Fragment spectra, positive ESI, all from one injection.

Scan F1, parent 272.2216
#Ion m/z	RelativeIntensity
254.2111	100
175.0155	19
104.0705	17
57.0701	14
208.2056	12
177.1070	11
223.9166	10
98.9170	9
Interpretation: Ion C15H30NO3+, likely [M+H]+ of C15H29NO3; structure open. tR 13.7 min.

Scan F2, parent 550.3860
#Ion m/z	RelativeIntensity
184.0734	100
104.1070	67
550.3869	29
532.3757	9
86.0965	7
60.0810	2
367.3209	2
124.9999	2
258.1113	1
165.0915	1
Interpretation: Lipid: LPC 20:1 (C28H56NO7P, [M+H]+). tR 13.7 min.

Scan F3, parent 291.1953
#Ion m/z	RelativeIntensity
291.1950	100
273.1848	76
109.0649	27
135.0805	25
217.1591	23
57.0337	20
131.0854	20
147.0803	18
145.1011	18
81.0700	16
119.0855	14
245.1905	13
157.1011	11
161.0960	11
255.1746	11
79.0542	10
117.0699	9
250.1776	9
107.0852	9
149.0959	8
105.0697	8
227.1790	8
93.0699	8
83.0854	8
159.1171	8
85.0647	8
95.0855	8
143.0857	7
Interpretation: Main product ions: 273.1848 C18H25O2+, 109.0649 C7H9O+. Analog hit: FA 18:2;O3 | [M+H-2H2O]+ | delta -2.0157 | -H2. That gives C18H27O3+. The link is tentative. tR 13.6 min.

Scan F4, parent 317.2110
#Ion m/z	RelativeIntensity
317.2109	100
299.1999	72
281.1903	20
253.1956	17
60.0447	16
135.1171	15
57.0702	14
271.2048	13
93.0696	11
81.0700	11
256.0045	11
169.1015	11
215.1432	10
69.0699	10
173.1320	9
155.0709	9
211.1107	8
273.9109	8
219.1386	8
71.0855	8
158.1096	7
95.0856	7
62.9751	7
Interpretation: Ion formula C20H29O3+; adduct and structure open. tR 13.6 min.

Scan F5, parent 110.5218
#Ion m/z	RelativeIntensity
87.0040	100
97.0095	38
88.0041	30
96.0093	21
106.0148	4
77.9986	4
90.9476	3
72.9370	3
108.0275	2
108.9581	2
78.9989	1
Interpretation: Unknown. tR 13.4 min.

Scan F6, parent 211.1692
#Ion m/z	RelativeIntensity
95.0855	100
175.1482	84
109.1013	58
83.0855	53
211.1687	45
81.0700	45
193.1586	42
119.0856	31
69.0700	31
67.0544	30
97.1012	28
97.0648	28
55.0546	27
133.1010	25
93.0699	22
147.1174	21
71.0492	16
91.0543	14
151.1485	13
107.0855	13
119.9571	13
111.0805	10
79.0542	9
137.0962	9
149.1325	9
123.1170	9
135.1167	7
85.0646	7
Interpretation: Ion formula C13H23O2+; adduct and structure open. tR 13.6 min.

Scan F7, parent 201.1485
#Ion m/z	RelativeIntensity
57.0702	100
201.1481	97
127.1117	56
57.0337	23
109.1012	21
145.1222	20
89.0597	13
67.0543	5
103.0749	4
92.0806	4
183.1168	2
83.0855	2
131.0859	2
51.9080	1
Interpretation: Ion formula C11H21O3+; adduct and structure open. tR 13.5 min.

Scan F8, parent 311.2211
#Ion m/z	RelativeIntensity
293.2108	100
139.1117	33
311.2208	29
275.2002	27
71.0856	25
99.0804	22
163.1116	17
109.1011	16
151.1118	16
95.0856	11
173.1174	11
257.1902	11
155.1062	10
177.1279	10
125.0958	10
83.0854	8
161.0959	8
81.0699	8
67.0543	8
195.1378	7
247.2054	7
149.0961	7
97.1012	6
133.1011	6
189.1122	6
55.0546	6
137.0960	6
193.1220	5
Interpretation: Assigned ions: 293.2108 C18H29O3+, 275.2002 C18H27O2+, 163.1116 C11H15O+, 139.1117 C9H15O+, 109.1011 C8H13+, 99.0804 C6H11O+. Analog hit: FA 18:2;O | [M+H]+ | delta +13.9793 | +O -H2. Formula C18H30O4, [M+H]+. The scaffold is a hypothesis. tR 13.5 min.

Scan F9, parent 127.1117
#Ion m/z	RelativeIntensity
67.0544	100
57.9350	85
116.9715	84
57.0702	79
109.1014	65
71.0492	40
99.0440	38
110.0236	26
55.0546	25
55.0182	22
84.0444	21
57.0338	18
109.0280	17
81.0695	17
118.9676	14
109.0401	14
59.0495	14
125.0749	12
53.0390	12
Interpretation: Fragments: 109.1014 C8H13+, 67.0544 C5H7+, 57.0702 C4H9+. Ion formula C8H15O+; adduct and structure open. Possibly formed in the source. tR 13.6 min.

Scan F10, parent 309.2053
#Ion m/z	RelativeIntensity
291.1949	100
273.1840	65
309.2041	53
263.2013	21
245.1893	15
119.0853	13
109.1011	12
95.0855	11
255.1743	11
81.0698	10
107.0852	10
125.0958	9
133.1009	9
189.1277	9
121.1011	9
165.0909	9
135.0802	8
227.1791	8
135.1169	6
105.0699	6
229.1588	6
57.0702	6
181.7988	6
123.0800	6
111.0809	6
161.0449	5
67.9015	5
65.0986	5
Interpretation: Peaks explained: 291.1949 C18H27O3+, 273.1840 C18H25O2+, 263.2013 C17H27O2+. Level 3: related to the [M+H-H2O]+ ion of Dehydrocholic acid, CC(CCC(=O)O)C1CCC2C3C(=O)CC4CC(=O)CCC4(C)C3CC(=O)C12C, with -C6H4 (-76.0313 Da). Ion formula C18H29O4+. The scaffold is a hypothesis. tR 13.3 min.

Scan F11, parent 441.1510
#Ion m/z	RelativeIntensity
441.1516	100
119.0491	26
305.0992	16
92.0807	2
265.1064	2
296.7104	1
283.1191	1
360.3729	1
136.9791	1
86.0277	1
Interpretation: Assigned ions: 305.0992 C14H18NaO6+, 119.0491 C8H7O+. Ion C22H26NaO8+, likely [M+Na]+ of C22H26O8; structure open. Likely class: Benzene and substituted derivatives. tR 13.2 min.

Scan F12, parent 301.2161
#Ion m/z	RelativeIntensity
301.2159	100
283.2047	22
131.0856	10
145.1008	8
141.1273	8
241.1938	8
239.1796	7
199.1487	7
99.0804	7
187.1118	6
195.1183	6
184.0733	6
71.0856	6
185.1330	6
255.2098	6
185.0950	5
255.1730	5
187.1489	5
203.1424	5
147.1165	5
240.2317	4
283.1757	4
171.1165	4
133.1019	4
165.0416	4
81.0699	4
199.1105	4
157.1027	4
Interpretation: Fragment formulas: 283.2047 C20H27O+, 145.1008 C11H13+, 141.1273 C9H17O+, 131.0856 C10H11+. Ion formula C20H29O2+; adduct and structure open. tR 13.5 min.

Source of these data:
Organism or sample type: Homo sapiens
Sample: method: LC-MS/MS positive, data-dependent MS2 setting IE0; material: breast milk
Title: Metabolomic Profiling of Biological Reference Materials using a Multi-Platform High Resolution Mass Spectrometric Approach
